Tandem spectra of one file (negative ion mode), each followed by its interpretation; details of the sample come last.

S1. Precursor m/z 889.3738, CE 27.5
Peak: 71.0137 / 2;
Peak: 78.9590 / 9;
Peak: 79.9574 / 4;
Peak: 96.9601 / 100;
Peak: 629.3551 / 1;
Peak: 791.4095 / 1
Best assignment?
No annotation.

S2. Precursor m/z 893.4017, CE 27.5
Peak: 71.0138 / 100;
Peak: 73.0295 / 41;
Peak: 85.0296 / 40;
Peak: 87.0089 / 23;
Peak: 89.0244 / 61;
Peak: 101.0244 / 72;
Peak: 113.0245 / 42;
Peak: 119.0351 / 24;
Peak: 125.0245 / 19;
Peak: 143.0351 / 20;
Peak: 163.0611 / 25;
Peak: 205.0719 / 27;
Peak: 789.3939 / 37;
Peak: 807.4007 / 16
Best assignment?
Fragment formulas: 101.0244 C4H5O3-, 89.0244 C3H5O3-, 71.0138 C3H3O2-. Ion C41H65O21-, likely [M-H]- of C41H66O21; structure open. Confidence 0.94.

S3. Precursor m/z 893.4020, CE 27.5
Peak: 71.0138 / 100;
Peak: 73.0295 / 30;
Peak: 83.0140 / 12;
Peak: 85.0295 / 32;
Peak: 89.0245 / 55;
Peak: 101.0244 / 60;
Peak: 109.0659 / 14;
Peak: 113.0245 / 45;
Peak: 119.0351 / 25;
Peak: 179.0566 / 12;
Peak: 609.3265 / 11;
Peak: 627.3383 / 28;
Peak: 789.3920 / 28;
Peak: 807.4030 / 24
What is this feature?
Ion C41H65O21-, likely [M-H]- of C41H66O21; structure open. Confidence 0.94.

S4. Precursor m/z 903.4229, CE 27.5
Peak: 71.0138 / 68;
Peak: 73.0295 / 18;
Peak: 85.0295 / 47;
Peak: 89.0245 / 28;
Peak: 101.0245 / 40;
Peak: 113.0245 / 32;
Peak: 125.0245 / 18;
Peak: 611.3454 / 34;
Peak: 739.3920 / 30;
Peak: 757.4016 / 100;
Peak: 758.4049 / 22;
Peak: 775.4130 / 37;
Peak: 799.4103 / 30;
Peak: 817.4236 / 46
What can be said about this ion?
Ion C43H67O20-, likely [M-H]- of C43H68O20; structure open. Confidence 0.94.

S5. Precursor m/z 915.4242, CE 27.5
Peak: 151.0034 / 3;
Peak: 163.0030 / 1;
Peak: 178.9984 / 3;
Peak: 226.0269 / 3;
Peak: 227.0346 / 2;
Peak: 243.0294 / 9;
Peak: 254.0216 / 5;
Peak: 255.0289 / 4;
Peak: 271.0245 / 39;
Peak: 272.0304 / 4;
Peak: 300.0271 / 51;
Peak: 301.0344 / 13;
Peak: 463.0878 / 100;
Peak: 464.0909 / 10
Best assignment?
No confident match or formula.

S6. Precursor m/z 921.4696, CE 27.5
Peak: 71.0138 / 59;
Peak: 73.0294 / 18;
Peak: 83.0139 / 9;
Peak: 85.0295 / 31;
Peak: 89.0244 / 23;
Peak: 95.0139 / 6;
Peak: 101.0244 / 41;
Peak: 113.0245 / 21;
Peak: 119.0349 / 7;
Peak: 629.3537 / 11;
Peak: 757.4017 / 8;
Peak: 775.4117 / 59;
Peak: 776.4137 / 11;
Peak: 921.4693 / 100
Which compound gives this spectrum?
Ion C44H73O20-, likely [M-H]- of C44H74O20; structure open. Likely class: Prenol lipids. Confidence 1.00.

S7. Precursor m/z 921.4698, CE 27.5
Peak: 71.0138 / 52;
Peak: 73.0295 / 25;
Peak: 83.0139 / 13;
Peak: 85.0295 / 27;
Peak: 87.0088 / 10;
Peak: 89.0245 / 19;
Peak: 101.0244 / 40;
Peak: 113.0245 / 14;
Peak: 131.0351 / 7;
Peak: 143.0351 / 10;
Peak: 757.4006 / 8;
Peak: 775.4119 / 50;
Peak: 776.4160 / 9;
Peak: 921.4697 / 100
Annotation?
Ion C44H73O20-, likely [M-H]- of C44H74O20; structure open. Confidence 1.00.

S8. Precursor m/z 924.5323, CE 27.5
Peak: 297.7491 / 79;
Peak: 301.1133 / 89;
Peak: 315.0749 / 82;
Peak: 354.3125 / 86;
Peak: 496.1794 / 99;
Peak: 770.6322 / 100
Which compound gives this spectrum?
No confident match or formula.

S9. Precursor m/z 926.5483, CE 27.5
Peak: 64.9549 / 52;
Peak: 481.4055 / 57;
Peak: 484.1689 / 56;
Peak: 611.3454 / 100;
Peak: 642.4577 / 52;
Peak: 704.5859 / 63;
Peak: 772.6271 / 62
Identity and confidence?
Not annotated.

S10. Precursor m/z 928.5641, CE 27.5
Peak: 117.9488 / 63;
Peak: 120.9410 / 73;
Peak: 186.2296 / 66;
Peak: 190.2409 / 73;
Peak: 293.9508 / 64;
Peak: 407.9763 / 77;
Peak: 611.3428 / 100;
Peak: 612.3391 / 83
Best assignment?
Unassigned.

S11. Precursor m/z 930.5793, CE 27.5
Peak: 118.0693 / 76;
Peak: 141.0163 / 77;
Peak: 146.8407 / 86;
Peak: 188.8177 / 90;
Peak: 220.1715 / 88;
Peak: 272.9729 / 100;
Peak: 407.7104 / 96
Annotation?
Not annotated.

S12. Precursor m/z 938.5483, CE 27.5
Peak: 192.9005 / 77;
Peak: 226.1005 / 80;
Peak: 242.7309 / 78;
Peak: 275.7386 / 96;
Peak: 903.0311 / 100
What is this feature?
No confident match or formula.

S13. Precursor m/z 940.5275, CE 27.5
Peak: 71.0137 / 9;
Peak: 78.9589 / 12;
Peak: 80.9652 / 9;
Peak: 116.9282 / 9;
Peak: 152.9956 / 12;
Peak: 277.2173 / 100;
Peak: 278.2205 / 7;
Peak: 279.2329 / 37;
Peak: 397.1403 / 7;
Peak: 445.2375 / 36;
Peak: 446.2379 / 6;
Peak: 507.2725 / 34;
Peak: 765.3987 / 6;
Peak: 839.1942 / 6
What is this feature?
Not annotated.

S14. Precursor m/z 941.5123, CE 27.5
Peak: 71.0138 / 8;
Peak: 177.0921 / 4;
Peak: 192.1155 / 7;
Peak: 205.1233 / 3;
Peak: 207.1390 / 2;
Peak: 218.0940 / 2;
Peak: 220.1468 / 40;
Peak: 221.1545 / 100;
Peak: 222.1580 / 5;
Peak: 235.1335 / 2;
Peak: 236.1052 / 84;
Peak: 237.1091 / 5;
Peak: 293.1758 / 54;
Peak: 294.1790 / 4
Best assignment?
No annotation.

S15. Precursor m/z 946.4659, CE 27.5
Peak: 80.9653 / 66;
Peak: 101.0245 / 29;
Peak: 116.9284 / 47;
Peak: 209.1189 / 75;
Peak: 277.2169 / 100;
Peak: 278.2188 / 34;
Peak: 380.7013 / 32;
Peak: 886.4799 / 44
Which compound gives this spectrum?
Not annotated.

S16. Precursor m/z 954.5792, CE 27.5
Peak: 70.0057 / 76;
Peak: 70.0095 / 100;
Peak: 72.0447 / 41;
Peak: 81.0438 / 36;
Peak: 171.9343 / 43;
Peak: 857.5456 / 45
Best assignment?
No annotation.

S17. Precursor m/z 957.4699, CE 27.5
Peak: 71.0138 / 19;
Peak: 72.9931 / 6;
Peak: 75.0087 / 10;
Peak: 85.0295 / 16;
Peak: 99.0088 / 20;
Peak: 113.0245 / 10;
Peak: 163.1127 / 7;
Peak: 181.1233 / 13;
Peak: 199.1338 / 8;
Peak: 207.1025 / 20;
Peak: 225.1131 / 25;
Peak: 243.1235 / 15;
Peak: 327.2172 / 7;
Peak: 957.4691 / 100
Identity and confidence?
Composition C47H73O20-; not identified further. Confidence 0.90.

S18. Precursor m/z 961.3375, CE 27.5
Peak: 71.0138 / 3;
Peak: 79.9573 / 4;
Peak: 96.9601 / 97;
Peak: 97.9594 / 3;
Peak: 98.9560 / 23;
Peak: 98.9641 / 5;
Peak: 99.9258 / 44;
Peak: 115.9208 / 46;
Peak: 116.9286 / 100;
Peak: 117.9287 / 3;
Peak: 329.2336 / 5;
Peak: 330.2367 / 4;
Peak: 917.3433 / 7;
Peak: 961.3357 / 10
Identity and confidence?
No confident match or formula.

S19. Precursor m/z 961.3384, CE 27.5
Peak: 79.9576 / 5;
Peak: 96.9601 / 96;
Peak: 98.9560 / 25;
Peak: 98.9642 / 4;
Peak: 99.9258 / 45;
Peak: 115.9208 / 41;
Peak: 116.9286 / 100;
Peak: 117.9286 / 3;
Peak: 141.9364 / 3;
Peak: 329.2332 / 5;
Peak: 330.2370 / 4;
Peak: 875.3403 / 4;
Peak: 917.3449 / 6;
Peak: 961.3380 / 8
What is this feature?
No confident match or formula.

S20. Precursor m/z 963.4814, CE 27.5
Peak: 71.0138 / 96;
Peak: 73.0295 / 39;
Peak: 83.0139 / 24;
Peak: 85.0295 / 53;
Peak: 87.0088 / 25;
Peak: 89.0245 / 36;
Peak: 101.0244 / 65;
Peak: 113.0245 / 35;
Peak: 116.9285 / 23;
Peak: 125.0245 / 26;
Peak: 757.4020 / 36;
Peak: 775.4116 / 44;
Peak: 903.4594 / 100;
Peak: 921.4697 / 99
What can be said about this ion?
Peaks explained: 921.4697 C44H73O20-, 903.4594 C44H71O19-. Composition C46H75O21-; not identified further. Confidence 0.96.

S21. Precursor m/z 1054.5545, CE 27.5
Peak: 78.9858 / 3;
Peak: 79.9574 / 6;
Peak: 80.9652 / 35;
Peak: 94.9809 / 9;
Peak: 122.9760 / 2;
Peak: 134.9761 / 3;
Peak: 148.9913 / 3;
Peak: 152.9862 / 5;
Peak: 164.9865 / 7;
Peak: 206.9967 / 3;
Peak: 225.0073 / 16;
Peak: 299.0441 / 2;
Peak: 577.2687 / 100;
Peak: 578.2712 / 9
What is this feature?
Unassigned.

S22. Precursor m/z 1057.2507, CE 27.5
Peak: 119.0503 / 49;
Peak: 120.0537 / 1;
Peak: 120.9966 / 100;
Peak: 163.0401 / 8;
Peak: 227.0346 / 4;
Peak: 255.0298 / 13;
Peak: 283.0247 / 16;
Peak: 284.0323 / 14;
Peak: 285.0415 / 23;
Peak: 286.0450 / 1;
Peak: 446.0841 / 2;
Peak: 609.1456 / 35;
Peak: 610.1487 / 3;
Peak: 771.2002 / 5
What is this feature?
Unknown.

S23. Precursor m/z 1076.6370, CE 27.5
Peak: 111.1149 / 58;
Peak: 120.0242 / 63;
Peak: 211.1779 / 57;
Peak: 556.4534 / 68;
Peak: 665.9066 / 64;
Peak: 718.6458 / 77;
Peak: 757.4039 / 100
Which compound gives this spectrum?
No confident match or formula.

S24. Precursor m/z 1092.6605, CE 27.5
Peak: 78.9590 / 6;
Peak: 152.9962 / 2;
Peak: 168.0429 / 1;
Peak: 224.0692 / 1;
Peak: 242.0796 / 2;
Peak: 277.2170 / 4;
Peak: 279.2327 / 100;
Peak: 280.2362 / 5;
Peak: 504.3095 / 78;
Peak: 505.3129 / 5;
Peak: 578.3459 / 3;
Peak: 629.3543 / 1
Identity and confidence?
Not annotated.

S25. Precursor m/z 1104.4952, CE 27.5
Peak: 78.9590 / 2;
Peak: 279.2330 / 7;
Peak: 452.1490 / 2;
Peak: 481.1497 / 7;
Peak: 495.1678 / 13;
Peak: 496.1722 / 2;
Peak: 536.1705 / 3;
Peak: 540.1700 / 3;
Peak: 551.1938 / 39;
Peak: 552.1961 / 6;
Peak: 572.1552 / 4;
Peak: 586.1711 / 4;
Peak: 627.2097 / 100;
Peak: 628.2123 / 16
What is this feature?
Unassigned.

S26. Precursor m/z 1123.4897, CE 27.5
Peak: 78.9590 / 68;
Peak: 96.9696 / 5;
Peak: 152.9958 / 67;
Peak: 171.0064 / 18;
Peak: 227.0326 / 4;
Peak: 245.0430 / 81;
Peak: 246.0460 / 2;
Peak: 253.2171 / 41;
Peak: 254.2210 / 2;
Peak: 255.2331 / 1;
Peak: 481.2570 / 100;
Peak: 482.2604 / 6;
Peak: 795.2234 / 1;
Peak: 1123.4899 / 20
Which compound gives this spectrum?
No confident match or formula.

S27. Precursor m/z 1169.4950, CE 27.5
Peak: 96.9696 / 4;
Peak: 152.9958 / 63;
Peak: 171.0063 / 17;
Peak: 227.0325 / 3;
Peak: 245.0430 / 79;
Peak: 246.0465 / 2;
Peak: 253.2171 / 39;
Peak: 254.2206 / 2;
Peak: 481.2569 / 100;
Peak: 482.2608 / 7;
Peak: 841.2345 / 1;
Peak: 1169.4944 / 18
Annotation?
Not annotated.

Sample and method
Species named by the depositors: Lycium chinense
MS platform: Q Exactive
Dataset: Reference metabolome of Lycium chinense, several tissues, redundant spectra removed
